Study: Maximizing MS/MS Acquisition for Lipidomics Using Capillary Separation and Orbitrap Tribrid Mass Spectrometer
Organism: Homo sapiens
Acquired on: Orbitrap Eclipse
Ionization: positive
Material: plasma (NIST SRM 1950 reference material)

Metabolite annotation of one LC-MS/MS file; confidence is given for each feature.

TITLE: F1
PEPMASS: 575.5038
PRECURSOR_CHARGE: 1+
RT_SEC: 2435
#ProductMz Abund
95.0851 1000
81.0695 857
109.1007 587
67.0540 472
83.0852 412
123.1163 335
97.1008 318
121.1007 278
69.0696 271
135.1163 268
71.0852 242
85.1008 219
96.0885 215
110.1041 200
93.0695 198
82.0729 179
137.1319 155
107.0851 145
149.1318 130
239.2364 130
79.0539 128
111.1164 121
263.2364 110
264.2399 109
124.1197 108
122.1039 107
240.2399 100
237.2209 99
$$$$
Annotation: The ion is C37H67O4+. Class: Glycerolipids.
Peak formulas, by exact mass: m/z 263.2364 C18H31O+; m/z 239.2364 C16H31O+; m/z 237.2209 C16H29O+; m/z 149.1318 C11H17+; m/z 137.1319 C10H17+; m/z 135.1163 C10H15+; m/z 123.1163 C9H15+; m/z 121.1007 C9H13+; m/z 111.1164 C8H15+; m/z 109.1007 C8H13+; m/z 107.0851 C8H11+; m/z 97.1008 C7H13+; m/z 95.0851 C7H11+; m/z 93.0695 C7H9+; m/z 85.1008 C6H13+; m/z 83.0852 C6H11+; m/z 81.0695 C6H9+; m/z 79.0539 C6H7+; m/z 71.0852 C5H11+; m/z 69.0696 C5H9+; m/z 67.0540 C5H7+

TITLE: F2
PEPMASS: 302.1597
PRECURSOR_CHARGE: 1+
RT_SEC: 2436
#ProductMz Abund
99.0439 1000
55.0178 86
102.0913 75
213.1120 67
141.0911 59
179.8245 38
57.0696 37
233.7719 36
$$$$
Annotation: The ion is C14H24NO6+.
Peak formulas, by exact mass: m/z 213.1120 C11H17O4+ loss of C3H7NO2; m/z 141.0911 C8H13O2+; m/z 99.0439 C5H7O2+; m/z 55.0178 C3H3O+

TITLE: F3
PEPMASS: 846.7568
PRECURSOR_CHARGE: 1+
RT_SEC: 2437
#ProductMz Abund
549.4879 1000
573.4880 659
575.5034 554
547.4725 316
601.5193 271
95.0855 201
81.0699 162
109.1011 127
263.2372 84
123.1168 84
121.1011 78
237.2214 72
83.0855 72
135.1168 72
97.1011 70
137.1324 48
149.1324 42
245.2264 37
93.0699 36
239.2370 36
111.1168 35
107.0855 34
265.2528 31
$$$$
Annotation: Level 3: TG 50:3 | C53H96O6 | [M+NH4]+.
Peak formulas, by exact mass: m/z 601.5193 C39H69O4+; m/z 575.5034 C37H67O4+; m/z 573.4880 C37H65O4+; m/z 549.4879 C35H65O4+; m/z 547.4725 C35H63O4+; m/z 263.2372 C18H31O+; m/z 237.2214 C16H29O+; m/z 149.1324 C11H17+; m/z 137.1324 C10H17+; m/z 135.1168 C10H15+; m/z 123.1168 C9H15+; m/z 121.1011 C9H13+; m/z 109.1011 C8H13+; m/z 97.1011 C7H13+; m/z 95.0855 C7H11+; m/z 83.0855 C6H11+; m/z 81.0699 C6H9+

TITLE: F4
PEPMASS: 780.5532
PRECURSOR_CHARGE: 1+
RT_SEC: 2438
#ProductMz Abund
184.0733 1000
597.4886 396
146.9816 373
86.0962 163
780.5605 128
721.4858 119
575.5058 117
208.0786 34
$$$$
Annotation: The ion is C42H80NNaO8P+. Class: Glycerophospholipids.
Peak formulas, by exact mass: m/z 575.5058 C40H65NO+•; m/z 146.9816 C2H5NaO4P+; m/z 86.0962 C5H12N+

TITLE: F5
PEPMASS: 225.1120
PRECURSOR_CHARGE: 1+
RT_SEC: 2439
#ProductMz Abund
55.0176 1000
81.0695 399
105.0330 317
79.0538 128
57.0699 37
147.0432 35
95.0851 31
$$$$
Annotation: The ion is C12H17O4+.
Peak formulas, by exact mass: m/z 105.0330 C7H5O+; m/z 81.0695 C6H9+; m/z 79.0538 C6H7+; m/z 55.0176 C3H3O+

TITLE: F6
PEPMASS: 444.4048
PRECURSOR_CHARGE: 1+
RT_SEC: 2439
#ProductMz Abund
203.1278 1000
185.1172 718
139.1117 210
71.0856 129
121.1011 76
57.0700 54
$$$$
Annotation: The ion is C26H54NO4+. Class: Fatty Acyls.
Peak formulas, by exact mass: m/z 203.1278 C10H19O4+; m/z 185.1172 C10H17O3+; m/z 139.1117 C9H15O+; m/z 121.1011 C9H13+; m/z 71.0856 C5H11+; m/z 57.0700 C4H9+

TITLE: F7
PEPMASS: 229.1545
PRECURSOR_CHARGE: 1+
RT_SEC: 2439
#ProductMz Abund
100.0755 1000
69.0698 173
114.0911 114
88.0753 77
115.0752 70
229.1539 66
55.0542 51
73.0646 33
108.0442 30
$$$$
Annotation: Best ion formula, uncertain: C11H21N2O3+.
Peak formulas, by exact mass: m/z 229.1539 C11H21N2O3+ precursor; m/z 115.0752 C6H11O2+; m/z 114.0911 C6H12NO+; m/z 100.0755 C5H10NO+; m/z 88.0753 C4H10NO+; m/z 69.0698 C5H9+; m/z 55.0542 C4H7+

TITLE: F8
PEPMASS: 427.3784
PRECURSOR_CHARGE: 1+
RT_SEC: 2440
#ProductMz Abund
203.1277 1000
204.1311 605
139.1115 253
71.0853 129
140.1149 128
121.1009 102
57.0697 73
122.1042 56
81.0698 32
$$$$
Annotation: Likely formula C26H50O4 ([M+H]+, ion C26H51O4+). Class: Fatty Acyls.
Candidates for C26H50O4 [M+H]+, with the chance of each: bis (2ethylhexyl) sebacate, CCCCC(CC)COC(=O)CCCCCCCCC(=O)OCC(CC)CCCC, p=0.30; Dioctyl sebacate, CCCCCCCCOC(=O)CCCCCCCCC(=O)OCCCCCCCC, p=0.18; bis(6-methylheptyl) decanedioate, CC(C)CCCCCOC(=O)CCCCCCCCC(=O)OCCCCCC(C)C, p=0.05; bis(2-ethylhexyl) 2-ethyloctanedioate, CCCCC(CC)COC(=O)CCCCCC(CC)C(=O)OCC(CC)CCCC, p=0.04; something else, p=0.43
Peak formulas, by exact mass: m/z 203.1277 C10H19O4+; m/z 139.1115 C9H15O+; m/z 121.1009 C9H13+; m/z 71.0853 C5H11+; m/z 57.0697 C4H9+

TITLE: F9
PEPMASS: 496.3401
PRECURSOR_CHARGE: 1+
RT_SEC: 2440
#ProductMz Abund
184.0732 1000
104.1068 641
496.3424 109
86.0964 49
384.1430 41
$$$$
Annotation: LPC 16:0, C24H50NO7P, [M+H]+; lysophosphatidylcholine by its class-specific fragments. The spectrum gives chain length, not branching or attachment site.
Peak formulas, by exact mass: m/z 496.3424 C24H51NO7P+ precursor; m/z 184.0732 C5H15NO4P+; m/z 104.1068 C5H14NO+; m/z 86.0964 C5H12N+

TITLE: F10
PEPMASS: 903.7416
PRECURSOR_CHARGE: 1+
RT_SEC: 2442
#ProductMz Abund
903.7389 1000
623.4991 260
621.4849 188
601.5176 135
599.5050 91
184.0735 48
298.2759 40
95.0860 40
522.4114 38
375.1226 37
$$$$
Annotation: Likely formula C57H100O6 ([M+Na]+, ion C57H100NaO6+). Class: Glycerolipids.
Peak formulas, by exact mass: m/z 903.7389 C57H100NaO6+ precursor; m/z 623.4991 C39H68NaO4+; m/z 601.5176 C39H69O4+; m/z 184.0735 C9H12O4+•; m/z 95.0860 C7H11+

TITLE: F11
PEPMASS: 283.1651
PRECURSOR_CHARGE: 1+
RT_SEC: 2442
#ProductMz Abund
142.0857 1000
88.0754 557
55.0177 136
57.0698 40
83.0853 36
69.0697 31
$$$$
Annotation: Best ion formula, uncertain: C14H23N2O4+.
Peak formulas, by exact mass: m/z 142.0857 C7H12NO2+; m/z 88.0754 C4H10NO+; m/z 57.0698 C4H9+; m/z 55.0177 C3H3O+

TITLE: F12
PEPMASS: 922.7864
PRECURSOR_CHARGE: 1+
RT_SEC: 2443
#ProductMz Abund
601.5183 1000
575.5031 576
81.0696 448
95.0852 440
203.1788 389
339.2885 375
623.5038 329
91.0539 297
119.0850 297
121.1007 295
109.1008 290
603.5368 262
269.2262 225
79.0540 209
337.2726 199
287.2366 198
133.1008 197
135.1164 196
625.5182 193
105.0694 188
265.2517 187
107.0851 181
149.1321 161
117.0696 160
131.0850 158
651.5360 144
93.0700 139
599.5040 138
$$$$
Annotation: The ion is C59H104NO6+. Class: Glycerolipids.
Peak formulas, by exact mass: m/z 625.5182 C41H69O4+; m/z 623.5038 C41H67O4+; m/z 603.5368 C42H69NO+•; m/z 601.5183 C39H69O4+; m/z 575.5031 C37H67O4+; m/z 339.2885 C21H39O3+; m/z 337.2726 C21H37O3+; m/z 287.2366 C20H31O+; m/z 269.2262 C20H29+; m/z 265.2517 C18H33O+; m/z 203.1788 C15H23+; m/z 149.1321 C11H17+; m/z 135.1164 C10H15+; m/z 133.1008 C10H13+; m/z 131.0850 C10H11+; m/z 121.1007 C9H13+; m/z 119.0850 C9H11+; m/z 117.0696 C9H9+; m/z 109.1008 C8H13+; m/z 107.0851 C8H11+; m/z 105.0694 C8H9+; m/z 95.0852 C7H11+; m/z 93.0700 C7H9+; m/z 91.0539 C7H7+; m/z 81.0696 C6H9+; m/z 79.0540 C6H7+

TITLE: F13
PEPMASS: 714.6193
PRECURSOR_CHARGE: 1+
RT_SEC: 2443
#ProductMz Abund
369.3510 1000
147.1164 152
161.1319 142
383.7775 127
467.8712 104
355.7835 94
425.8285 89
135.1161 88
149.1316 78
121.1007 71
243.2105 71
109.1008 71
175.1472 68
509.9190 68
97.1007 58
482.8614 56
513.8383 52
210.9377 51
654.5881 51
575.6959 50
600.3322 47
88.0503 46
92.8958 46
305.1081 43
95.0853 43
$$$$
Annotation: cholesteryl ester; CE 22:6; C49H76O2; [M+NH4]+. The chain is known only by its carbons and double bonds.
Peak formulas, by exact mass: m/z 369.3510 C27H45+; m/z 243.2105 C18H27+; m/z 175.1472 C13H19+; m/z 161.1319 C12H17+; m/z 149.1316 C11H17+; m/z 147.1164 C11H15+; m/z 135.1161 C10H15+; m/z 121.1007 C9H13+; m/z 109.1008 C8H13+; m/z 97.1007 C7H13+; m/z 95.0853 C7H11+

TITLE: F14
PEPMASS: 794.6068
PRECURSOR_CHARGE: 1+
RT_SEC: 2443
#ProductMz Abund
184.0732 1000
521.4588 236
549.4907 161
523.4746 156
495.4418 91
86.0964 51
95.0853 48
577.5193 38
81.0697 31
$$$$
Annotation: Lipid: PC O-38:5 (C46H84NO7P, [M+H]+).
Peak formulas, by exact mass: m/z 549.4907 C38H63NO+•; m/z 523.4746 C36H61NO+•; m/z 521.4588 C36H59NO+•; m/z 184.0732 C5H15NO4P+; m/z 95.0853 C7H11+; m/z 86.0964 C5H12N+

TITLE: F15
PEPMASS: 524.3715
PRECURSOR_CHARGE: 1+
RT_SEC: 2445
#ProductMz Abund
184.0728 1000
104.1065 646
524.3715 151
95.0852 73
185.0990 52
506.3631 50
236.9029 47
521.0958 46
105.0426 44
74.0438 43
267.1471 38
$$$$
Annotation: lysophosphatidylcholine; LPC 18:0; C26H54NO7P; [M+H]+.
Peak formulas, by exact mass: m/z 524.3715 C26H55NO7P+ precursor; m/z 184.0728 C5H15NO4P+; m/z 104.1065 C5H14NO+; m/z 95.0852 C7H11+

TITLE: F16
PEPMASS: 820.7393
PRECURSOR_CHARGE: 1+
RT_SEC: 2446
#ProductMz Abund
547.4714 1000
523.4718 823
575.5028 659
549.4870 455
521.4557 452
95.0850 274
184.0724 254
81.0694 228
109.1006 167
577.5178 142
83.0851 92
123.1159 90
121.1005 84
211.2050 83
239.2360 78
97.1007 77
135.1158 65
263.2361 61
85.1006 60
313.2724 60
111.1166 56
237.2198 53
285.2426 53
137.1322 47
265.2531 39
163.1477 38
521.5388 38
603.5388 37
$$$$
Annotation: triacylglycerol; TG 48:2; C51H94O6; [M+NH4]+.
Peak formulas, by exact mass: m/z 577.5178 C37H69O4+; m/z 575.5028 C37H67O4+; m/z 549.4870 C35H65O4+; m/z 547.4714 C35H63O4+; m/z 523.4718 C33H63O4+; m/z 521.4557 C33H61O4+; m/z 313.2724 C19H37O3+; m/z 285.2426 C17H33O3+; m/z 263.2361 C18H31O+; m/z 239.2360 C16H31O+; m/z 237.2198 C16H29O+; m/z 211.2050 C14H27O+; m/z 137.1322 C10H17+; m/z 135.1158 C10H15+; m/z 123.1159 C9H15+; m/z 121.1005 C9H13+; m/z 111.1166 C8H15+; m/z 109.1006 C8H13+; m/z 97.1007 C7H13+; m/z 95.0850 C7H11+; m/z 85.1006 C6H13+; m/z 83.0851 C6H11+; m/z 81.0694 C6H9+

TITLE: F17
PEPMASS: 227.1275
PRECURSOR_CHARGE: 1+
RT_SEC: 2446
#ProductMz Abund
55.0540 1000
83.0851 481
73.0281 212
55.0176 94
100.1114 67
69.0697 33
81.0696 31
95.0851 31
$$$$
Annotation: Likely formula C12H18O4 ([M+H]+, ion C12H19O4+).
Candidates for C12H18O4 [M+H]+, with the chance of each: 1,6-Bis(acryloyloxy)hexane, C=CC(=O)OCCCCCCOC(=O)C=C, p=0.49; (3-methyl-5-prop-2-enoyloxypentyl) prop-2-enoate, C=CC(=O)OCCC(C)CCOC(=O)C=C, p=0.07; 2-prop-2-enoyloxyhexyl prop-2-enoate, C=CC(=O)OCC(CCCC)OC(=O)C=C, p=0.04; 5-prop-2-enoyloxyhexyl prop-2-enoate, C=CC(=O)OCCCCC(C)OC(=O)C=C, p=0.04; something else, p=0.36
Peak formulas, by exact mass: m/z 83.0851 C6H11+; m/z 73.0281 C3H5O2+; m/z 55.0540 C4H7+; m/z 55.0176 C3H3O+

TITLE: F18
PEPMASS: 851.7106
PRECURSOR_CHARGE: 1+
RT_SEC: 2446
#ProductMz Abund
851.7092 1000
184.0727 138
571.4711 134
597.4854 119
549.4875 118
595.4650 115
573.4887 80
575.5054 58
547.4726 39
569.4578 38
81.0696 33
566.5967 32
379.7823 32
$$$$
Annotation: Not annotated.

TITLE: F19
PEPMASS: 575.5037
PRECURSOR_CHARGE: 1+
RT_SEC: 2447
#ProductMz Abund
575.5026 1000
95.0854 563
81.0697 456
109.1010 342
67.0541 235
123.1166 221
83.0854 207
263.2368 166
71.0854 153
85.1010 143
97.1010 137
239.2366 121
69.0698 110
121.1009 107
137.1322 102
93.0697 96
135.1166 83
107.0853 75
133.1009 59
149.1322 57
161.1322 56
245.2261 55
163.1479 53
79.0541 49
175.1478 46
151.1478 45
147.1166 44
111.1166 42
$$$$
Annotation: The ion is C37H67O4+. Class: Glycerolipids.
Peak formulas, by exact mass: m/z 575.5026 C37H67O4+ precursor; m/z 263.2368 C18H31O+; m/z 245.2261 C18H29+; m/z 239.2366 C16H31O+; m/z 175.1478 C13H19+; m/z 163.1479 C12H19+; m/z 161.1322 C12H17+; m/z 151.1478 C11H19+; m/z 149.1322 C11H17+; m/z 147.1166 C11H15+; m/z 137.1322 C10H17+; m/z 135.1166 C10H15+; m/z 133.1009 C10H13+; m/z 123.1166 C9H15+; m/z 121.1009 C9H13+; m/z 111.1166 C8H15+; m/z 109.1010 C8H13+; m/z 107.0853 C8H11+; m/z 97.1010 C7H13+; m/z 95.0854 C7H11+; m/z 93.0697 C7H9+; m/z 85.1010 C6H13+; m/z 83.0854 C6H11+; m/z 81.0697 C6H9+; m/z 79.0541 C6H7+; m/z 71.0854 C5H11+; m/z 69.0698 C5H9+; m/z 67.0541 C5H7+

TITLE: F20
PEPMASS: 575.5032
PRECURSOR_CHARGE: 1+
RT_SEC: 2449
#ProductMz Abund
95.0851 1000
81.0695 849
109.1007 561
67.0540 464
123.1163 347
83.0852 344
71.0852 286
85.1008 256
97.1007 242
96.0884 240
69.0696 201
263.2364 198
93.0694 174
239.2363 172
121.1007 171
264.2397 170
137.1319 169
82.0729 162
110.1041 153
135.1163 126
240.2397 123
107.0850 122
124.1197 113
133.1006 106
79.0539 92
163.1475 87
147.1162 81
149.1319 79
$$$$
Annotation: The ion is C37H67O4+. Class: Glycerolipids. Co-elutes with F16, which gives this ion as a fragment: possibly formed in the source.
Peak formulas, by exact mass: m/z 263.2364 C18H31O+; m/z 239.2363 C16H31O+; m/z 163.1475 C12H19+; m/z 149.1319 C11H17+; m/z 147.1162 C11H15+; m/z 137.1319 C10H17+; m/z 135.1163 C10H15+; m/z 133.1006 C10H13+; m/z 123.1163 C9H15+; m/z 121.1007 C9H13+; m/z 109.1007 C8H13+; m/z 107.0850 C8H11+; m/z 97.1007 C7H13+; m/z 95.0851 C7H11+; m/z 93.0694 C7H9+; m/z 85.1008 C6H13+; m/z 83.0852 C6H11+; m/z 81.0695 C6H9+; m/z 79.0539 C6H7+; m/z 71.0852 C5H11+; m/z 69.0696 C5H9+; m/z 67.0540 C5H7+

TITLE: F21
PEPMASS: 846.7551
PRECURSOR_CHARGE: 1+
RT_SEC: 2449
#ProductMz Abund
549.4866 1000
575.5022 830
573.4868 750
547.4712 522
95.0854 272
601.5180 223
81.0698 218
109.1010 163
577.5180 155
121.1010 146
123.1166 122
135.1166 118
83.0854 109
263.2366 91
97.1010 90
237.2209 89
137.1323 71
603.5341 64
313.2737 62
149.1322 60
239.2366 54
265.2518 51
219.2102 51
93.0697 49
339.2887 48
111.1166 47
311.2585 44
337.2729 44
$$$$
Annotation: Level 3: TG 50:3 | C53H96O6 | [M+NH4]+. Sum composition; the individual chains are not resolved.
Peak formulas, by exact mass: m/z 603.5341 C39H71O4+; m/z 601.5180 C39H69O4+; m/z 577.5180 C37H69O4+; m/z 575.5022 C37H67O4+; m/z 573.4868 C37H65O4+; m/z 549.4866 C35H65O4+; m/z 547.4712 C35H63O4+; m/z 339.2887 C21H39O3+; m/z 337.2729 C21H37O3+; m/z 313.2737 C19H37O3+; m/z 265.2518 C18H33O+; m/z 263.2366 C18H31O+; m/z 239.2366 C16H31O+; m/z 237.2209 C16H29O+; m/z 219.2102 C16H27+; m/z 149.1322 C11H17+; m/z 137.1323 C10H17+; m/z 135.1166 C10H15+; m/z 123.1166 C9H15+; m/z 121.1010 C9H13+; m/z 111.1166 C8H15+; m/z 109.1010 C8H13+; m/z 97.1010 C7H13+; m/z 95.0854 C7H11+; m/z 93.0697 C7H9+; m/z 83.0854 C6H11+; m/z 81.0698 C6H9+

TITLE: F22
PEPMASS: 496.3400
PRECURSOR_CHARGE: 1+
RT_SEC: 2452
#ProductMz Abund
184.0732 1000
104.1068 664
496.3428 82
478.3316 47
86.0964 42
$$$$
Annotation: lysophosphatidylcholine; LPC 16:0; C24H50NO7P; [M+H]+.
Peak formulas, by exact mass: m/z 496.3428 C24H51NO7P+ precursor; m/z 184.0732 C5H15NO4P+; m/z 104.1068 C5H14NO+; m/z 86.0964 C5H12N+
